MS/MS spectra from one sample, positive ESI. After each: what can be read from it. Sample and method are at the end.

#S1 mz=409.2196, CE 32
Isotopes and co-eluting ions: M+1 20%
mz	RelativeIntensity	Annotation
347.1828	98	C18H28NaO5+ loss of C2H6O2
373.1965	114
391.2087	1835	C20H32NaO6+ loss of H2O
409.2199	9999	C20H34NaO7+ (precursor)
Ion C20H34NaO7+, likely [M+Na]+ of C20H34O7; structure open. It comes off at 502 s.
Possible structures for C20H34O7 [M+Na]+ (probability): 0.12 Rhodojaponin VI, CC1(O)CC23CC(O)C4(O)C(C(O)C(O)C4(C)C)C(C)(O)C2CCC1C3O; 0.11 CC(O)CCCC(O)C=CC1C(O)CC(O)C1CC(=O)CCCCC(=O)O; 0.05 Kalmitoxin I, CC1(O)CC23C(O)C1CCC2C(C)(O)C1CC(O)C(C)(C)C1(O)C(O)C3O; 0.72 none of these

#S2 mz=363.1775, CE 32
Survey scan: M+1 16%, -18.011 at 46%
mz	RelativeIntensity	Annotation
84.0802	115
275.1281	62	C16H19O4+ loss of C2H9NaO2
301.1826	469
319.1895	151	C17H28NaO4+ loss of CO2
327.1559	167
345.1679	1278	C18H26NaO5+ loss of H2O
363.1777	9999	C18H28NaO6+ (precursor)
Ion C18H28NaO6+, likely [M+Na]+ of C18H28O6; structure open. It comes off at 503 s.

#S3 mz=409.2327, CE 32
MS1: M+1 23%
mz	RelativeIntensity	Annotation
71.0857	225	C5H11+
84.0446	303	C4H6NO+
99.0806	398	C6H11O+
101.0708	187	C4H9N2O+
130.0500	403	C5H8NO3+
147.0808	504	C10H11O+
148.0761	170	C9H10NO+
218.0820	200	C12H12NO3+
232.0938	139
244.1669	146
245.1539	327	C16H21O2+
260.0938	162
262.1810	994	C16H24NO2+
263.1652	291	C16H23O3+
280.1914	499	C16H26NO3+
328.1912	235	C20H26NO3+ loss of CH7NO3
356.1849	157	C21H26NO4+ loss of 2 H2O + NH3
364.2155	218
374.1938	569
391.2210	555
392.2153	208
409.2322	9999	C21H33N2O6+ (precursor)
Ion formula C21H33N2O6+; adduct and structure open. It comes off at 509 s.

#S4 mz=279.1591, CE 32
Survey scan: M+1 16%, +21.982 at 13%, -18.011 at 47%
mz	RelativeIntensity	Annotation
69.0700	570	C5H9+
93.0702	501	C7H9+
109.0648	404	C7H9O+
121.0647	392	C8H9O+
135.0806	767	C9H11O+
137.0598	2820	C8H9O2+
147.0804	416	C10H11O+
149.0239	813
149.0598	392	C9H9O2+
151.0755	438	C9H11O2+
159.0805	478	C11H11O+
159.1167	630	C12H15+
163.0754	1446	C10H11O2+
165.0913	919	C10H13O2+
173.1319	436
183.1164	330
201.1280	1110
215.1435	663	C15H19O+ loss of CH2O2 + H2O
219.1382	319
233.1536	1355	C15H21O2+ loss of CH2O2
243.1381	2468	C16H19O2+ loss of 2 H2O
261.1485	9999	C16H21O3+ loss of H2O
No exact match. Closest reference: 9a-hydroxy-3,4a,5-trimethyl-5,6,7,8,8a,9-hexahydro-4H-benzo[f][1]benzofuran-2-one, CC1=C2CC3(C)C(C)CCCC3CC2(O)OC1=O ([M+H]+ 251.1642), shifted by +27.9949 (+CO). So [M+H]+ of C16H22O4. The formula is firmer than the structure. It comes off at 498 s.

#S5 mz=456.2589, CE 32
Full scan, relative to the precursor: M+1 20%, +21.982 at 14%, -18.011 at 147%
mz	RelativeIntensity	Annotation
81.0698	1285	C6H9+
84.0446	1640	C4H6NO+
84.0803	1443	C5H10N+
86.0962	1286	C5H12N+
88.0395	817	C3H6NO2+
106.0499	2486	C3H8NO3+
110.0714	1709
112.0394	844	C5H6NO2+
116.0344	5512	C4H6NO3+
131.0855	1146	C10H11+
145.1007	1145	C11H13+
158.0450	4440	C6H8NO4+
159.1170	1091	C12H15+
201.1259	845
261.1807	1144
297.1824	831
315.1954	1546	C20H27O3+
333.2060	1099	C20H29O4+
420.2390	2286	C23H34NO6+ loss of 2 H2O
437.7677	1004
438.2503	9999	C23H36NO7+ loss of H2O
446.7707	947
Ion formula C23H38NO8+; adduct and structure open. It comes off at 497 s.

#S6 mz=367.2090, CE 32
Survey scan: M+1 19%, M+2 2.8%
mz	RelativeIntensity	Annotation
84.0807	51
110.0716	55
305.1744	107
331.1837	135
349.1986	2116	C18H30NaO5+ loss of H2O
349.2987	57
367.2093	9999	C18H32NaO6+ (precursor)
Ion C18H32NaO6+, likely [M+Na]+ of C18H32O6; structure open. It comes off at 506 s.

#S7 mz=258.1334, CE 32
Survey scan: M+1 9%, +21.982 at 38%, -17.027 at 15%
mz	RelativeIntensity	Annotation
138.0551	278
144.0661	248
152.1074	981	C9H14NO+
156.0659	355
182.1183	1662	C10H16NO2+ loss of C2H4O3
194.1185	449	C11H16NO2+ loss of CH2O2 + H2O
212.1283	9999	C11H18NO3+ loss of CH2O2
258.1346	362	C12H20NO5+ (precursor)
Ion C12H20NO5+, likely [M+H]+ of C12H19NO5; structure open. Class: Carboxylic acids and derivatives. It comes off at 489 s.

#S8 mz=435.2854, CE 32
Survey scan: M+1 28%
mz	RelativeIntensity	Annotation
84.0809	487	C5H10N+
86.0967	150	C5H12N+
108.0809	180	C7H10N+
110.0700	103
112.1105	99
130.0854	110
131.0842	88
162.1260	81
178.1218	147
192.1011	77
192.1379	495	C12H18NO+
193.1694	104
223.1436	251	C12H19N2O2+
237.1604	624	C13H21N2O2+
276.1586	86
306.2064	633	C18H28NO3+
372.2540	93
389.2753	76
390.2638	3210	C23H36NO4+ loss of CH3NO
391.2951	103
426.3092	72
435.2857	9999	C24H39N2O5+ (precursor)
Ion formula probably C24H39N2O5+. It comes off at 502 s.

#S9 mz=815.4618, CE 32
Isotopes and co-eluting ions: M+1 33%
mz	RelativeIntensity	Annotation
84.0445	3520	C4H6NO+
86.0964	9999	C5H12N+
101.0710	5336	C4H9N2O+
129.0659	2995	C5H9N2O2+
132.1019	1987	C6H14NO2+
145.0609	2275	C5H9N2O3+
171.1127	3838	C8H15N2O2+
184.0716	1826	C7H10N3O3+
197.1285	2193	C10H17N2O2+
198.0874	2920	C8H12N3O3+
201.0974	1937
216.0981	3156	C8H14N3O4+
228.1347	2258	C10H18N3O3+
240.0968	3261	C8H12N6O3+•
257.1237	2253	C9H21O8+
312.1304	2201
353.1816	1921
408.1873	1949
443.2244	2440
571.2845	3618	C23H39N8O9+
684.3665	3554	C29H50N9O10+
815.4630	5400	C35H63N10O12+ (precursor)
Ion C35H63N10O12+, likely [M+H]+ of C35H62N10O12; structure open. It comes off at 494 s.

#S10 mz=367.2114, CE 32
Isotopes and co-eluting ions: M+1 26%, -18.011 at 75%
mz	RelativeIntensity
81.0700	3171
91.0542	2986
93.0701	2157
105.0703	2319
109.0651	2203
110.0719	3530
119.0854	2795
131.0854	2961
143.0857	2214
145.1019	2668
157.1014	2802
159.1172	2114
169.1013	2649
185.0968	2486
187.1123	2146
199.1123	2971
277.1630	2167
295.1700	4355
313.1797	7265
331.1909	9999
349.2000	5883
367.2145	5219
Not annotated. It comes off at 488 s.

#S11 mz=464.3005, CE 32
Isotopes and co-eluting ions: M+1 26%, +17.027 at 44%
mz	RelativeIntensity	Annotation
70.0655	119	C4H8N+
72.0805	107	C4H10N+
81.0696	169	C6H9+
84.0444	116	C4H6NO+
84.0812	344	C5H10N+
86.0967	238	C5H12N+
88.0393	115	C3H6NO2+
110.0713	664
114.0667	327
114.1041	286
145.1020	191	C11H13+
156.0775	842
191.1075	150	C12H15O2+
222.1491	189	C13H20NO2+
288.1974	143
400.2866	318
418.2954	854	C25H40NO4+ loss of CH2O2
419.3024	140	C25H41NO4+•
420.3110	121	C25H42NO4+ loss of CO2
446.2877	618
455.7991	135
464.3001	9999	C26H42NO6+ (precursor)
Ion formula C26H42NO6+; adduct and structure open. It comes off at 497 s.

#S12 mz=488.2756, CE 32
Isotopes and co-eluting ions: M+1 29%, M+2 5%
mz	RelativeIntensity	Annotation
72.0809	548	C4H10N+
83.0604	336	C4H7N2+
84.0809	188	C5H10N+
86.0966	780	C5H12N+
95.0604	474	C5H7N2+
110.0715	4653	C5H8N3+
112.0871	261	C5H10N3+
137.0460	418
139.0509	143
156.0770	990	C6H10N3O2+
196.0957	195
201.1248	159
210.0937	135
316.1980	171
381.1744	285
381.6711	821
382.1780	138
424.2599	303	C25H34N3O3+ loss of CH2O2 + H2O
442.2704	2336	C25H36N3O4+ loss of CH2O2
444.2824	233
470.2660	187	C26H36N3O5+ loss of H2O
488.2756	9999	C26H38N3O6+ (precursor)
Ion formula probably C26H38N3O6+. It comes off at 506 s.

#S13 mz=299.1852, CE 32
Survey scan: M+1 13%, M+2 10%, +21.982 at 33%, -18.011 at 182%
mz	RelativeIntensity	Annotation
67.0546	1208	C5H7+
69.0699	1680	C5H9+
81.0699	2111	C6H9+
83.0490	1556	C5H7O+
95.0493	1969	C6H7O+
97.0647	1749	C6H9O+
105.0699	1202	C8H9+
107.0495	1276	C7H7O+
111.0443	2121	C6H7O2+
113.0601	1182	C6H9O2+
139.1124	1357	C9H15O+
147.0813	1297	C10H11O+
147.1169	1462	C11H15+
165.1271	4441	C11H17O+
217.1582	2146	C15H21O+ loss of CH6O4
235.1698	9999	C15H23O2+ loss of CH2O2 + H2O
245.1537	1880	C16H21O2+ loss of 3 H2O
263.1649	3802	C16H23O3+ loss of 2 H2O
281.0521	2271
281.1772	1596
283.0356	1648
285.0263	1669
Ion formula C16H27O5+; adduct and structure open. It comes off at 513 s.

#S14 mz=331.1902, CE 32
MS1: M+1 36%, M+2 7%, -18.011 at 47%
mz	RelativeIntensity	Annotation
81.0697	901	C6H9+
107.0492	779	C7H7O+
110.0711	1194
131.0854	815	C10H11+
145.1007	952	C11H13+
157.1019	762	C12H13+
169.1010	871	C13H13+
185.0970	1210	C13H13O+
187.1127	830	C13H15O+
199.1116	885	C14H15O+
211.1132	1062
256.1848	1349
277.1589	855	C20H21O+ loss of 3 H2O
279.1888	3708
279.6885	1076
280.1970	989
285.1884	1100
295.1688	2156	C20H23O2+ loss of 2 H2O
302.1902	2276
302.6926	878
313.1797	4443	C20H25O3+ loss of H2O
331.1910	9999	C20H27O4+ (precursor)
Ion formula C20H27O4+; adduct and structure open. It comes off at 488 s.

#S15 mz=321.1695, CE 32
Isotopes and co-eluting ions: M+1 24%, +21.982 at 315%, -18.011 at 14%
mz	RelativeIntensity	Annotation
81.0697	717	C6H9+
107.0495	2820	C7H7O+
109.0646	1000	C7H9O+
117.0697	1028	C9H9+
119.0850	542	C9H11+
131.0853	782	C10H11+
135.0806	1376	C9H11O+
147.0798	723	C10H11O+
151.0757	1132	C9H11O2+
161.0954	568	C11H13O+
189.0913	881	C12H13O2+
197.1328	1256	C15H17+
207.1161	675	C16H15+
215.1423	653	C15H19O+
221.1322	1256	C17H17+
225.1252	1597
239.1424	1089	C17H19O+ loss of CH6O4
243.1387	3347	C16H19O2+ loss of C2H6O3
257.1537	781	C17H21O2+ loss of CH2O2 + H2O
267.1366	2010
285.1483	9999	C18H21O3+ loss of 2 H2O
303.1615	2890
Ion formula C18H25O5+; adduct and structure open. It comes off at 489 s.

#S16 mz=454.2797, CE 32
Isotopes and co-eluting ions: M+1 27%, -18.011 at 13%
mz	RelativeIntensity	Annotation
81.0700	1099	C6H9+
84.0808	215	C5H10N+
86.0960	201	C5H12N+
99.0803	457	C6H11O+
107.0492	199	C7H7O+
107.0731	195
110.0714	286
120.0812	234	C8H10N+
123.0442	252	C7H7O2+
165.0543	217	C9H9O3+
235.1568	302	C14H21NO2+•
248.1651	575	C15H22NO2+
292.1905	413	C17H26NO3+
294.1704	1145	C16H24NO4+
320.1850	197	C18H26NO4+
338.1962	2481	C18H28NO5+
410.2541	492	C22H36NO6+ loss of C2H4O
422.2478	323
436.2701	736	C24H38NO6+ loss of H2O
445.2644	673
445.7717	218
454.2804	9999	C24H40NO7+ (precursor)
Ion formula probably C24H40NO7+. It comes off at 508 s.

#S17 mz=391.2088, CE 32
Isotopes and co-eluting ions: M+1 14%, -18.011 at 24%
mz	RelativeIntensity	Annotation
71.0857	67	C5H11+
84.0812	77
110.0713	83
149.0233	482	C8H5O3+
167.0341	96	C8H7O4+
329.2086	1197	C19H30NaO3+ loss of CH2O3
373.1983	1004	C20H30NaO5+ loss of H2O
391.2090	9999	C20H32NaO6+ (precursor)
Ion C20H32NaO6+, likely [M+Na]+ of C20H32O6; structure open. It comes off at 514 s.

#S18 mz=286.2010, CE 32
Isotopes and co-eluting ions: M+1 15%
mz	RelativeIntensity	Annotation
60.0811	887	C3H10N+
85.0284	9999	C4H5O2+
97.1012	504	C7H13+
125.0962	283
144.1019	308
227.1277	2015	C12H19O4+ loss of C3H9N
286.2011	8310	C15H28NO4+ (precursor)
Ion formula C15H28NO4+; adduct and structure open. Class: Fatty Acyls. It comes off at 490 s.

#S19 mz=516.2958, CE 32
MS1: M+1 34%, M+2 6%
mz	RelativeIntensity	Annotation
69.0701	152	C5H9+
107.0491	174	C7H7O+
119.0494	165	C8H7O+
121.0650	226	C8H9O+
123.0441	262	C7H7O2+
125.0963	96	C8H13O+
136.0758	248	C8H10NO+
145.1015	94	C11H13+
147.0445	125	C9H7O2+
159.1169	103	C12H15+
222.1498	156	C13H20NO2+
234.1490	108	C14H20NO2+
236.1644	163	C14H22NO2+
294.1692	106	C16H24NO4+
334.2377	175	C20H32NO3+
340.1910	344	C21H26NO3+
352.2468	235
386.1955	173	C22H28NO5+
452.2796	394	C28H38NO4+ loss of CH2O2 + H2O
470.2897	973	C28H40NO5+ loss of CH2O2
498.2832	466
516.2949	9999	C29H42NO7+ (precursor)
Ion C29H42NO7+, likely [M+H]+ of C29H41NO7; structure open. It comes off at 493 s.

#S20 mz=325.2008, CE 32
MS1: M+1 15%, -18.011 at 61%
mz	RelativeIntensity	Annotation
81.0699	3022	C6H9+
85.0648	2419	C5H9O+
95.0858	2466	C7H11+
105.0700	2160	C8H9+
111.0809	2323	C7H11O+
117.0697	2778	C9H9+
119.0854	2357	C9H11+
129.0703	3667	C10H9+
131.0856	4953	C10H11+
143.0853	3210	C11H11+
145.1024	3479
169.1015	3791	C13H13+
171.1164	3921	C13H15+
185.1328	2749
211.1495	3850
225.1644	2489	C17H21+
229.1604	2176
231.1381	3942	C15H19O2+ loss of C3H10O3
243.1748	2293	C17H23O+ loss of CH6O4
253.1589	2956	C18H21O+ loss of H8O4
271.1695	9999	C18H23O2+ loss of 3 H2O
289.1795	6074	C18H25O3+ loss of 2 H2O
Ion formula C18H29O5+; adduct and structure open. It comes off at 501 s.

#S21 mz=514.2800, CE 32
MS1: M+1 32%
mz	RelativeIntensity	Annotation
69.0699	121	C5H9+
107.0493	341	C7H7O+
108.0805	140	C7H10N+
119.0492	167	C8H7O+
121.0648	181	C8H9O+
123.0442	258	C7H7O2+
147.0437	156	C9H7O2+
212.1064	129	C14H14NO+
220.1334	124	C13H18NO2+
226.1228	215	C15H16NO+
232.1324	163
234.1484	141	C14H20NO2+
258.1111	192
272.1278	926	C16H18NO3+
332.2224	144	C20H30NO3+
338.1752	126	C21H24NO3+
350.2331	253	C20H32NO4+
384.1803	154	C22H26NO5+
450.2653	138	C28H36NO4+ loss of CH2O2 + H2O
468.2754	452	C28H38NO5+ loss of CH2O2
496.2691	508	C29H38NO6+ loss of H2O
514.2803	9999	C29H40NO7+ (precursor)
Ion formula C29H40NO7+; adduct and structure open. It comes off at 493 s.

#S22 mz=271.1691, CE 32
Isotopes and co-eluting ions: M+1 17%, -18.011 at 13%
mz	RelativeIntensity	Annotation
81.0701	338	C6H9+
117.0699	407	C9H9+
129.0699	728	C10H9+
131.0856	776	C10H11+
143.0856	718	C11H11+
145.1012	662	C11H13+
153.0414	526
155.0860	635	C12H11+
157.1013	489	C12H13+
169.1012	1128	C13H13+
171.1168	1027	C13H15+
173.0967	327	C12H13O+ loss of C6H10O
183.1164	678	C14H15+ loss of C4H8O2
185.1327	385	C14H17+ loss of C4H6O2
195.1178	312	C15H15+ loss of C3H8O2
209.1336	525	C16H17+ loss of C2H6O2
211.1489	1942	C16H19+ loss of C2H4O2
213.1267	444	C15H17O+ loss of C3H6O
225.1652	940
235.1494	507
253.1589	1323	C18H21O+ loss of H2O
271.1693	9999	C18H23O2+ (precursor)
Ion formula C18H23O2+; adduct and structure open. Possibly an in-source product of S20. It comes off at 501 s.

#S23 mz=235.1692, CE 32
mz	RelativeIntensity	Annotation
55.0183	2000	C3H3O+
67.0545	2822	C5H7+
69.0704	2383	C5H9+
79.0545	1155	C6H7+
81.0698	4077	C6H9+
83.0495	1519	C5H7O+
93.0698	1455	C7H9+
95.0494	5930	C6H7O+
95.0857	1947	C7H11+
97.0650	3750	C6H9O+
105.0701	1817	C8H9+
109.0650	1534	C7H9O+
119.0859	2446	C9H11+
123.0434	1026	C7H7O2+
123.1161	1362	C9H15+
133.1016	1780	C10H13+
147.1171	1667	C11H15+ loss of C4H8O2
165.1272	5944	C11H17O+ loss of C4H6O
175.1493	1758
189.1649	1130	C14H21+ loss of CH2O2
217.1590	1845	C15H21O+ loss of H2O
235.1700	9999	C15H23O2+ (precursor)
Ion formula C15H23O2+; adduct and structure open. It comes off at 513 s.

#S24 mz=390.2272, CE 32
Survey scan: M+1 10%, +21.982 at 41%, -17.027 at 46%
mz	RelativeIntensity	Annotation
84.0444	234	C4H6NO+
84.0809	134	C5H10N+
86.0961	142	C5H12N+
110.0718	188
130.0471	114
137.8510	132
183.1167	164	C14H15+
198.1275	263	C14H16N+
243.1264	353	C15H17NO2+•
302.7969	188
326.2113	168	C21H28NO2+ loss of CH2O2 + H2O
344.2215	358	C21H30NO3+ loss of CH2O2
372.2183	333	C22H30NO4+ loss of H2O
390.2274	9999	C22H32NO5+ (precursor)
Ion formula probably C22H32NO5+. It comes off at 498 s.

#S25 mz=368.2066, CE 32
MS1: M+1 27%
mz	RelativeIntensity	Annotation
71.0853	242	C5H11+
99.0800	249	C6H11O+
105.0698	139	C8H9+
148.0756	330	C9H10NO+
162.0911	229	C10H12NO+
180.1022	217	C10H14NO2+
190.0866	877	C11H12NO2+
194.0832	283
218.0825	460
236.0905	267
262.1815	151
276.1953	147	C17H26NO2+ loss of C2H4O4
286.1806	293	C18H24NO2+ loss of CH6O4
288.1954	393	C18H26NO2+ loss of CH4O4
302.1750	167	C18H24NO3+ loss of CH6O3
304.1905	1321	C18H26NO3+ loss of CH2O2 + H2O
308.1826	179
314.1768	270
322.2020	420	C18H28NO4+ loss of CH2O2
332.1861	1179	C19H26NO4+ loss of 2 H2O
350.1961	2479	C19H28NO5+ loss of H2O
368.2066	9999	C19H30NO6+ (precursor)
Ion formula C19H30NO6+; adduct and structure open. It comes off at 513 s.

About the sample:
Organism: Homo sapiens
MS platform: Thermo Q Exactive HF-X Orbitrap
Clinical group: low semen quality
Material: seminal plasma
Birth outcome: Not-live birth
Sample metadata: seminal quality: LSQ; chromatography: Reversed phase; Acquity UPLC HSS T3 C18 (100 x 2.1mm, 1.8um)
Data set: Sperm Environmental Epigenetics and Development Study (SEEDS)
